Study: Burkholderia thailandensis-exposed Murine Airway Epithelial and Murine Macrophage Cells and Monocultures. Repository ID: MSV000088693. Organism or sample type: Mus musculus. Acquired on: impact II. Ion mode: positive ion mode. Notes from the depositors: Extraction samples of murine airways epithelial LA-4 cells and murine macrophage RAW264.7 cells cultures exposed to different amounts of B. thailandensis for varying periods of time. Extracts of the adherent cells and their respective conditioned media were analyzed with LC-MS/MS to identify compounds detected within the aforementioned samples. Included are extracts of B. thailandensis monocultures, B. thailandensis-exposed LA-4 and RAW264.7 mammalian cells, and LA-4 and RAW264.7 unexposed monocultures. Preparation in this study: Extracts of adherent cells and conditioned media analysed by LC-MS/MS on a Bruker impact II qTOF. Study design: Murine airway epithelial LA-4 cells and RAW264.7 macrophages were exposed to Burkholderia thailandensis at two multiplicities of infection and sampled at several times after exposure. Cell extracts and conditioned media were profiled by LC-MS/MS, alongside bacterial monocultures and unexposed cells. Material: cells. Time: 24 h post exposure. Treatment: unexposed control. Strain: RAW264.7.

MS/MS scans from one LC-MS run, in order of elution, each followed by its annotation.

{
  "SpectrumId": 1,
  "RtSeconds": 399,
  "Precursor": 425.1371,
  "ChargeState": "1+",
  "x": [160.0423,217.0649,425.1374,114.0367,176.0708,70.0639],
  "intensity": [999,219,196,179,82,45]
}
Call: Ion C19H25N2O7S+, likely [M+H]+ of C19H24N2O7S; structure open.
Chance of each structure for C19H24N2O7S [M+H]+: 0.61 Furbucillin, CC(C)CC(OC(=O)c1ccco1)C(=O)NC1C(=O)N2C1SC(C)(C)C2C(=O)O | 0.39 not listed
Peak formulas, by exact mass: m/z 70.0639 C4H8N+ | m/z 114.0367 C5H8NS+ | m/z 160.0423 C6H10NO2S+ | m/z 176.0708 C10H10NO2+ | m/z 217.0649 C16H9O+ | m/z 425.1374 precursor

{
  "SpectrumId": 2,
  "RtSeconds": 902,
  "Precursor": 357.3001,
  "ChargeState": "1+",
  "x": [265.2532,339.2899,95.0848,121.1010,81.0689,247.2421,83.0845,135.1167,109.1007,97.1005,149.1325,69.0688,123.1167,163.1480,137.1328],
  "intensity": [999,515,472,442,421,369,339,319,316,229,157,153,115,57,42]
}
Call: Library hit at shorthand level: MG 18:1 | C21H40O4 | [M+H]+. Compound class: monoacylglycerol.
Peak formulas, by exact mass: m/z 81.0689 C6H9+ | m/z 83.0845 C6H11+ | m/z 95.0848 C7H11+ | m/z 97.1005 C7H13+ | m/z 109.1007 C8H13+ | m/z 121.1010 C9H13+ | m/z 123.1167 C9H15+ | m/z 135.1167 C10H15+ | m/z 137.1328 C10H17+ | m/z 149.1325 C11H17+ | m/z 163.1480 C12H19+ | m/z 247.2421 C18H31+ | m/z 265.2532 C18H33O+ (loss of C3H8O3) | m/z 339.2899 C21H39O3+ (loss of H2O)

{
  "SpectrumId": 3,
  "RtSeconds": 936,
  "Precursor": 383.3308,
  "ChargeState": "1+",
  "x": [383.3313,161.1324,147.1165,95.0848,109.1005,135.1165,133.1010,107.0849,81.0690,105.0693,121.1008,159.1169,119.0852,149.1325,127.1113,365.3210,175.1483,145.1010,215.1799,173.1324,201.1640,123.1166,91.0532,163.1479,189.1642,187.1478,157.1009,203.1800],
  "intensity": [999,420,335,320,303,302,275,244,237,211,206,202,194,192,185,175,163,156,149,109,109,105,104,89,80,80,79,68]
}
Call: Composition C27H43O+; not identified further. Class: Steroids and steroid derivatives.
Chance of each structure for C27H46O3 [M+H-2H2O]+: 0.06 Dihydroxycholesterol, CC(CCCC(C)C1CCC2C3CC=C4CC(O)CCC4(C)C3CCC12C)C(O)O | 0.04 CC(CCCC(C)C1CCC2C3CC=C4CC(O)CCC4(C)C3CCC12C)COO | 0.90 not listed
Peak formulas, by exact mass: m/z 81.0690 C6H9+ | m/z 91.0532 C7H7+ | m/z 95.0848 C7H11+ | m/z 105.0693 C8H9+ | m/z 107.0849 C8H11+ | m/z 109.1005 C8H13+ | m/z 119.0852 C9H11+ | m/z 121.1008 C9H13+ | m/z 123.1166 C9H15+ | m/z 127.1113 C8H15O+ | m/z 133.1010 C10H13+ | m/z 135.1165 C10H15+ | m/z 145.1010 C11H13+ | m/z 147.1165 C11H15+ | m/z 149.1325 C11H17+ | m/z 157.1009 C12H13+ | m/z 159.1169 C12H15+ | m/z 161.1324 C12H17+ | m/z 163.1479 C12H19+ | m/z 173.1324 C13H17+ | m/z 175.1483 C13H19+ | m/z 187.1478 C14H19+ | m/z 189.1642 C14H21+ | m/z 201.1640 C15H21+ | m/z 215.1799 C16H23+ | m/z 365.3210 C27H41+ (loss of H2O) | m/z 383.3313 precursor

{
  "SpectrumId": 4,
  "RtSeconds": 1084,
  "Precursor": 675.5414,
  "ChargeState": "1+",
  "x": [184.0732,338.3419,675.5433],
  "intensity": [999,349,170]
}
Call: Lipid SM 32:1;O2 (C37H75N2O6P, [M+H]+); chains and positions are not fixed.
Peak formulas, by exact mass: m/z 338.3419 C22H44NO+ | m/z 675.5433 precursor

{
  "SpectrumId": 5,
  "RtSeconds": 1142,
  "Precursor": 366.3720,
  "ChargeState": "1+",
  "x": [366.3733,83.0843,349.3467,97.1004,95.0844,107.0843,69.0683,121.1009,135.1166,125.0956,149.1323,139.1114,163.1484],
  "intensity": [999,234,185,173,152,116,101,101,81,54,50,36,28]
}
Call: Composition C24H48NO+; not identified further.
Peak formulas, by exact mass: m/z 69.0683 C5H9+ | m/z 83.0843 C6H11+ | m/z 95.0844 C7H11+ | m/z 97.1004 C7H13+ | m/z 107.0843 C8H11+ | m/z 121.1009 C9H13+ | m/z 125.0956 C8H13O+ | m/z 135.1166 C10H15+ | m/z 139.1114 C9H15O+ | m/z 149.1323 C11H17+ | m/z 163.1484 C12H19+ | m/z 349.3467 C24H45O+ (loss of NH3) | m/z 366.3733 precursor

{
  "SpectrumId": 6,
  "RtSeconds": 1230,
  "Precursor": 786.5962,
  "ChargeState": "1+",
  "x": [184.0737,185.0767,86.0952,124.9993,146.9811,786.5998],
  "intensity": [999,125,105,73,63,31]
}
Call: Composition C44H85NO8P+; not identified further. Class: Glycerophospholipids.
Peak formulas, by exact mass: m/z 86.0952 C5H12N+ | m/z 124.9993 C2H6O4P+ | m/z 786.5998 precursor

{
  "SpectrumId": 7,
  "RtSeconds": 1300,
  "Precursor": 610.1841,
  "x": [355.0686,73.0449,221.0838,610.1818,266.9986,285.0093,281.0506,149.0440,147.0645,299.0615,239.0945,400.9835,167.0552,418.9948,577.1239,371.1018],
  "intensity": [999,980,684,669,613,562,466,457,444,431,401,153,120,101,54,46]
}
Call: Unassigned.

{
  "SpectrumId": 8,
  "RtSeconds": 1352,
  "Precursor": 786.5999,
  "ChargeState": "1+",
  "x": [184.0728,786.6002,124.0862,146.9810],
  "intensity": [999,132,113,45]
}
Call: Composition C44H85NO8P+; not identified further. Class: Glycerophospholipids.
Peak formulas, by exact mass: m/z 184.0728 C5H15NO4P+ | m/z 786.6002 precursor
